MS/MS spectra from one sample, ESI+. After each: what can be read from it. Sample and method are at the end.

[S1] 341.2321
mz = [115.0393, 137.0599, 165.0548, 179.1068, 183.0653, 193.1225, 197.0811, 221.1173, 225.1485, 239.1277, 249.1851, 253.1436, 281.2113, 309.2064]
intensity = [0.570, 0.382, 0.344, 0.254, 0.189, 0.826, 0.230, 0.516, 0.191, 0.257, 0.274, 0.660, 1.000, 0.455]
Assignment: Ion C19H33O5+, likely [M+H]+ of C19H32O5; structure open. (p = 0.90). RT 633 s.
Assigned peaks: 309.2064 C18H29O4+; 281.2113 C17H29O3+; 253.1436 C14H21O4+; 249.1851 C16H25O2+; 239.1277 C13H19O4+; 225.1485 C13H21O3+; 197.0811 C10H13O4+; 193.1225 C12H17O2+; 183.0653 C9H11O4+; 179.1068 C11H15O2+; 165.0548 C9H9O3+; 137.0599 C8H9O2+; 115.0393 C5H7O3+

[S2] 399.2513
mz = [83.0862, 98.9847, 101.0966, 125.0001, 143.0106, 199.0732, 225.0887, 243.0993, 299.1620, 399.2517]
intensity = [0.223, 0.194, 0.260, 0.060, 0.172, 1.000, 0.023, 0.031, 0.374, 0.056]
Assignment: C18H39O7P, seen as [M+H]+. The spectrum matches Tri(butoxyethyl)phosphate, CCCCOCCOP(=O)(OCCOCCCC)OCCOCCCC (MSI level 2). Isomers are not excluded. (Organic phosphoric acids and derivatives). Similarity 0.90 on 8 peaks. RT 624 s.
Assigned peaks: 399.2517 precursor; 299.1620 C12H28O6P+; 243.0993 C8H20O6P+; 225.0887 C8H18O5P+; 199.0732 C6H16O5P+; 143.0106 C2H8O5P+; 125.0001 C2H6O4P+; 101.0966 C6H13O+; 98.9847 H4O4P+; 83.0862 C6H11+

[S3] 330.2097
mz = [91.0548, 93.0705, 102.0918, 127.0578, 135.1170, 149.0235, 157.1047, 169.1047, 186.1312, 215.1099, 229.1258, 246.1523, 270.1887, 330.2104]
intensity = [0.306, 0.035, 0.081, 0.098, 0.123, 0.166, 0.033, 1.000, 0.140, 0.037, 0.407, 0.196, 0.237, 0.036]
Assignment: Ion C17H32NO3S+, likely [M+H]+ of C17H31NO3S; structure open. (p = 0.90). RT 628 s.
Assigned peaks: 330.2104 precursor; 270.1887 C15H28NOS+; 246.1523 C12H24NO2S+; 229.1258 C12H21O2S+; 186.1312 C10H20NS+; 169.1047 C10H17S+; 135.1170 C10H15+; 127.0578 C7H11S+; 102.0918 C5H12NO+; 91.0548 C7H7+

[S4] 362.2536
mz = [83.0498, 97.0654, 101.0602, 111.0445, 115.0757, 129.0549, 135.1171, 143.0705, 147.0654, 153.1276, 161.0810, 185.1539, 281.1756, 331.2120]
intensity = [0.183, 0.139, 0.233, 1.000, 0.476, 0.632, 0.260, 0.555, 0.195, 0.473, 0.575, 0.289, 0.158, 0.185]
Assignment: Ion C18H36NO6+, likely [M+NH4]+ of C18H32O6; structure open. Class: Fatty Acyls. (p = 1.00). RT 625 s.
Assigned peaks: 331.2120 C17H31O6+; 281.1756 C16H25O4+; 185.1539 C11H21O2+; 161.0810 C7H13O4+; 153.1276 C10H17O+; 147.0654 C6H11O4+; 143.0705 C7H11O3+; 135.1171 C10H15+; 129.0549 C6H9O3+; 115.0757 C6H11O2+; 111.0445 C6H7O2+; 101.0602 C5H9O2+; 97.0654 C6H9O+; 83.0498 C5H7O+

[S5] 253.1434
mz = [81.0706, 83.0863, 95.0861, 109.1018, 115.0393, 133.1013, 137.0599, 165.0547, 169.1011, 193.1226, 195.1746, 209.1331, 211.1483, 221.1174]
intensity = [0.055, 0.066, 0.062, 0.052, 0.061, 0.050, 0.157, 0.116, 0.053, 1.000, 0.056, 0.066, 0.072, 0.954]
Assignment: Ion C14H21O4+, likely [M+H]+ of C14H20O4; structure open. (p = 0.95). RT 632 s.
Structure candidates for C14H20O4 [M+H]+, most likely first: COC(=O)CCC(=O)C1=C(C)C(=O)CCC1(C)C (in silico) 0.09; COC(=O)C1(C)CC2C(=O)CC1(C)C(=O)C2(C)C 0.07; other 0.84
Assigned peaks: 221.1174 C13H17O3+; 193.1226 C12H17O2+; 169.1011 C13H13+; 165.0547 C9H9O3+; 137.0599 C8H9O2+; 133.1013 C10H13+; 115.0393 C5H7O3+; 109.1018 C8H13+; 95.0861 C7H11+; 83.0863 C6H11+; 81.0706 C6H9+

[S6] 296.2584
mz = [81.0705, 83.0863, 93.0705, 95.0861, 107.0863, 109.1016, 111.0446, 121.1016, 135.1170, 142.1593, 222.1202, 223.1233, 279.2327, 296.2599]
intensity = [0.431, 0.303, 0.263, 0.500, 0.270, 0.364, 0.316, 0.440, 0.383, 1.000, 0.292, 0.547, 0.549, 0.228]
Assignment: Ion formula C18H34NO2+; adduct and structure open. (p = 0.99). RT 623 s.
Assigned peaks: 296.2599 precursor; 279.2327 C18H31O2+; 135.1170 C10H15+; 121.1016 C9H13+; 111.0446 C6H7O2+; 109.1016 C8H13+; 107.0863 C8H11+; 95.0861 C7H11+; 93.0705 C7H9+; 83.0863 C6H11+; 81.0705 C6H9+

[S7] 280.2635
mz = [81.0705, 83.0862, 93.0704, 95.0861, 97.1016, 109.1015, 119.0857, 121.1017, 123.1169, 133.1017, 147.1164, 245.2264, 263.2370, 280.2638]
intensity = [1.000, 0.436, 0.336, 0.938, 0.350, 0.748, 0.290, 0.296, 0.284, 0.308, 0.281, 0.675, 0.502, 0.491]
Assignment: Ion formula C18H34NO+; adduct and structure open. (p = 0.99). RT 628 s.
Assigned peaks: 280.2638 precursor; 263.2370 C18H31O+; 245.2264 C18H29+; 147.1164 C11H15+; 133.1017 C10H13+; 123.1169 C9H15+; 121.1017 C9H13+; 119.0857 C9H11+; 109.1015 C8H13+; 97.1016 C7H13+; 95.0861 C7H11+; 93.0704 C7H9+; 83.0862 C6H11+; 81.0705 C6H9+

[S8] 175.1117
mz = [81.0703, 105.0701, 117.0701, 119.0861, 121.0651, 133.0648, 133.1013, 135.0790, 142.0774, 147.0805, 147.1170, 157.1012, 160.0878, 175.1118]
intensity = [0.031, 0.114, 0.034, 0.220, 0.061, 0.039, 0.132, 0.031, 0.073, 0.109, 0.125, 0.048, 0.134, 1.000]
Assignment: Ion formula C12H15O+; adduct and structure open. (p = 1.00). RT 622 s.
Assigned peaks: 175.1118 precursor; 157.1012 C12H13+; 147.1170 C11H15+; 147.0805 C10H11O+; 142.0774 C11H10+•; 133.1013 C10H13+; 133.0648 C9H9O+; 121.0651 C8H9O+; 119.0861 C9H11+; 117.0701 C9H9+; 105.0701 C8H9+; 81.0703 C6H9+

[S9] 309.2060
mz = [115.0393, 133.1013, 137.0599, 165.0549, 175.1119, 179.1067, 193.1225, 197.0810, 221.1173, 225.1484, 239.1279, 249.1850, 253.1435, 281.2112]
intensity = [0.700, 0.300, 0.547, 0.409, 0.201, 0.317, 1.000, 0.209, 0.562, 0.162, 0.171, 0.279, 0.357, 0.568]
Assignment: Ion formula C18H29O4+; adduct and structure open. (p = 1.00). RT 633 s.
Assigned peaks: 281.2112 C17H29O3+; 253.1435 C14H21O4+; 249.1850 C16H25O2+; 239.1279 C13H19O4+; 225.1484 C13H21O3+; 221.1173 C13H17O3+; 197.0810 C10H13O4+; 193.1225 C12H17O2+; 179.1067 C11H15O2+; 175.1119 C12H15O+; 165.0549 C9H9O3+; 137.0599 C8H9O2+; 133.1013 C10H13+; 115.0393 C5H7O3+

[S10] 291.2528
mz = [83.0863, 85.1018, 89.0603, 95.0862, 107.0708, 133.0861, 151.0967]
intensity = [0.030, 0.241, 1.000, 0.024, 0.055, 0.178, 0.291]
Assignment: Ion formula C16H35O4+; adduct and structure open. (p = 1.00). RT 621 s.
Assigned peaks: 151.0967 C6H15O4+; 107.0708 C4H11O3+; 85.1018 C6H13+

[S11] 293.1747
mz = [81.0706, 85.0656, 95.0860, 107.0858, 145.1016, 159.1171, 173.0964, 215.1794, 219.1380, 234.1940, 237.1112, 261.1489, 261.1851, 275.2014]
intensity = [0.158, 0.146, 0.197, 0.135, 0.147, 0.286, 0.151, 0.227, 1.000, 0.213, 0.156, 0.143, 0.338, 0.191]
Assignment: Ion formula C17H25O4+; adduct and structure open. (p = 1.00). RT 629 s.
Assigned peaks: 261.1489 C16H21O3+; 219.1380 C14H19O2+; 215.1794 C16H23+; 173.0964 C12H13O+; 159.1171 C12H15+; 145.1016 C11H13+; 107.0858 C8H11+; 95.0860 C7H11+; 85.0656 C5H9O+; 81.0706 C6H9+

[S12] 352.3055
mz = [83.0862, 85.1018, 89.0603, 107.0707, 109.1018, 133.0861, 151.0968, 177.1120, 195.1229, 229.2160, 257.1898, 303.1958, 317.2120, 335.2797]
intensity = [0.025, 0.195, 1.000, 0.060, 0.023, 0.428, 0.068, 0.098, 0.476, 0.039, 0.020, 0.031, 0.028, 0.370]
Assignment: Ion C18H42NO5+, likely [M+NH4]+ of C18H38O5; structure open. Class: Organooxygen compounds. (p = 0.98). RT 621 s.
Structure candidates for C18H38O5 [M+NH4]+, most likely first: 2-[2-[2-(2-decoxyethoxy)ethoxy]ethoxy]ethanol, CCCCCCCCCCOCCOCCOCCOCCO 0.37; 2-[2-[2-[2-(8-methylnonoxy)ethoxy]ethoxy]ethoxy]ethanol, CC(C)CCCCCCCOCCOCCOCCOCCO 0.05; other 0.58
Assigned peaks: 335.2797 C18H39O5+; 195.1229 C8H19O5+; 151.0968 C6H15O4+; 107.0707 C4H11O3+; 85.1018 C6H13+

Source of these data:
Source given for the study: environmental samples
MS platform: Q Exactive
Setting: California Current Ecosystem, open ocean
Extract: solid-phase extraction, PPL cartridge
Material: seawater dissolved organic matter
Study: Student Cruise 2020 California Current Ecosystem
